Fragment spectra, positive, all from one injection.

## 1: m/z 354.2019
69.0698, 37
75.0552, 75 <C2H7N2O+>
86.0963, 1000 <C5H12N+>
120.0806, 740 <C8H10N+>
132.1017, 507 <C6H14NO2+>
143.1177, 706 <C7H15N2O+>
166.0863, 332 <C9H12NO2+>
171.1126, 103 <C8H15N2O2+>
189.1231, 866 <C8H17N2O3+>
233.0951, 38
Interpretation: Level 4: C17H27N3O5 | [M+H]+. RT 2.2 min.

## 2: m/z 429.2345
70.0651, 1000 <C4H8N+>
72.0807, 264 <C4H10N+>
84.0444, 51 <C4H6NO+>
84.0808, 125 <C5H10N+>
86.0963, 172 <C5H12N+>
110.0711, 58 <C5H8N3+>
129.1022, 90 <C6H13N2O+>
187.1073, 53 <C8H15N2O3+>
215.1388, 538 <C10H19N2O3+>
Interpretation: Likely formula C19H32N4O7 ([M+H]+, ion C19H33N4O7+). Class: Polypeptides. RT 3.4 min.
Possible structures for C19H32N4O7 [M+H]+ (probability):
- CC(C)C(N)C(=O)NC(CC(=O)O)C(=O)N1CCCC1C(=O)NC(C(=O)O)C(C)C (in silico), p=0.22
- not listed, p=0.78

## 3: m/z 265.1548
55.0544, 102 <C4H7+>
72.0807, 1000 <C4H10N+ valine immonium>
86.0963, 49 <C5H12N+>
106.0485, 34
120.0806, 403 <C8H10N+ phenylalanine immonium>
166.0860, 104 <C9H12NO2+ (*NC(Cc1ccccc1)C(=O)O)>
265.1548, 70 <precursor>
Interpretation: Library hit: Valylphenylalanine; C14H20N2O3; [M+H]+; CC(C)C(N)C(=O)NC(Cc1ccccc1)C(=O)O. RT 3.5 min.

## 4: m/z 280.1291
70.0651, 98 <C4H8N+>
84.0807, 83 <C5H10N+>
86.0963, 88 <C5H12N+>
87.0552, 93 <C3H7N2O+>
91.0541, 89 <C7H7+>
120.0807, 1000 <C8H10N+>
166.0862, 192 <C9H12NO2+>
177.1020, 345 <C10H13N2O+>
200.0703, 83 <C12H10NO2+ loss of CH8N2O2>
205.0973, 79 <C11H13N2O2+ loss of C2H5NO2>
Interpretation: Likely formula C13H17N3O4 ([M+H]+, ion C13H18N3O4+). Class: Carboxylic acids and derivatives. RT 3.0 min.
Possible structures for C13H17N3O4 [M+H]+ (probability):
- Gly-Phe-Gly, NCC(=O)NC(Cc1ccccc1)C(=O)NCC(=O)O, p=0.16
- Gly-Gly-Phe, NCC(=O)NCC(=O)NC(Cc1ccccc1)C(=O)O, p=0.07
- Phe-Gly-Gly, NC(Cc1ccccc1)C(=O)NCC(=O)NCC(=O)O, p=0.06
- not listed, p=0.71

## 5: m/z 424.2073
70.0651, 102 <C4H8N+>
84.0443, 80 <C4H6NO+>
84.0806, 130 <C5H10N+>
86.0963, 817 <C5H12N+>
120.0806, 119 <C8H10N+>
129.1019, 82 <C6H13N2O+>
136.0756, 1000 <C8H10NO+>
249.1592, 412 <C14H21N2O2+>
277.1540, 206 <C15H21N2O3+>
311.1233, 194 <C14H19N2O6+>
Interpretation: Likely formula C20H29N3O7 ([M+H]+, ion C20H30N3O7+). Class: Polypeptides. RT 3.1 min.
Possible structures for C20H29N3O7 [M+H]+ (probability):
- Ile-Tyr-Glu, CCC(C)C(N)C(=O)NC(Cc1ccc(O)cc1)C(=O)NC(CCC(=O)O)C(=O)O, p=0.43
- Leu-Tyr-Glu, CC(C)CC(N)C(=O)NC(Cc1ccc(O)cc1)C(=O)NC(CCC(=O)O)C(=O)O, p=0.07
- not listed, p=0.50

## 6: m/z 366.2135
84.0806, 126 <C5H10N+>
86.0962, 155 <C5H12N+>
95.0602, 101 <C5H7N2+>
110.0712, 1000 <C5H8N3+>
116.0705, 98 <C5H10NO2+>
120.0806, 219 <C8H10N+>
178.1337, 407 <C10H16N3+>
223.1549, 482 <C11H19N4O+>
251.1497, 624 <C12H19N4O2+>
366.2119, 107 <precursor>
Interpretation: Likely formula C17H27N5O4 ([M+H]+, ion C17H28N5O4+). Class: Carboxylic acids and derivatives. RT 3.0 min.
Possible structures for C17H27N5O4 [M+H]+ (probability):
- CC(C)CC(NC(=O)C(N)Cc1cnc[nH]1)C(=O)N1CCCC1C(=O)O, p=0.44
- CCC(C)C(NC(=O)C(N)Cc1cnc[nH]1)C(=O)N1CCCC1C(=O)O, p=0.16
- not listed, p=0.40

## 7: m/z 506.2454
84.0443, 225 <C4H6NO+>
86.0963, 1000 <C5H12N+>
102.0549, 593 <C4H8NO2+>
173.0921, 456 <C7H13N2O3+>
173.1282, 614 <C8H17N2O2+>
201.0867, 545 <C8H13N2O4+>
201.1232, 264 <C9H17N2O3+>
270.1079, 315 <C11H16N3O5+>
288.1186, 283 <C11H18N3O6+>
383.1918, 370
Interpretation: Likely formula C20H35N5O10 ([M+H]+, ion C20H36N5O10+). RT 2.6 min.
Possible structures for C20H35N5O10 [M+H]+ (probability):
- CCC(C)C(NC(=O)C(CO)NC(=O)C(CCC(=O)O)NC(=O)C(C)N)C(=O)NC(CO)C(=O)O (in silico), p=0.15
- not listed, p=0.85

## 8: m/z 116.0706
70.0651, 1000 <C4H8N+ loss of CH2O2>
74.0963, 180
116.0705, 260 <precursor>
Interpretation: The ion is C5H10NO2+. Class: Carboxylic acids and derivatives. Possibly formed in the source. RT 3.5 min.

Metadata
Species: Mus musculus
Instrument: Q Exactive
Study: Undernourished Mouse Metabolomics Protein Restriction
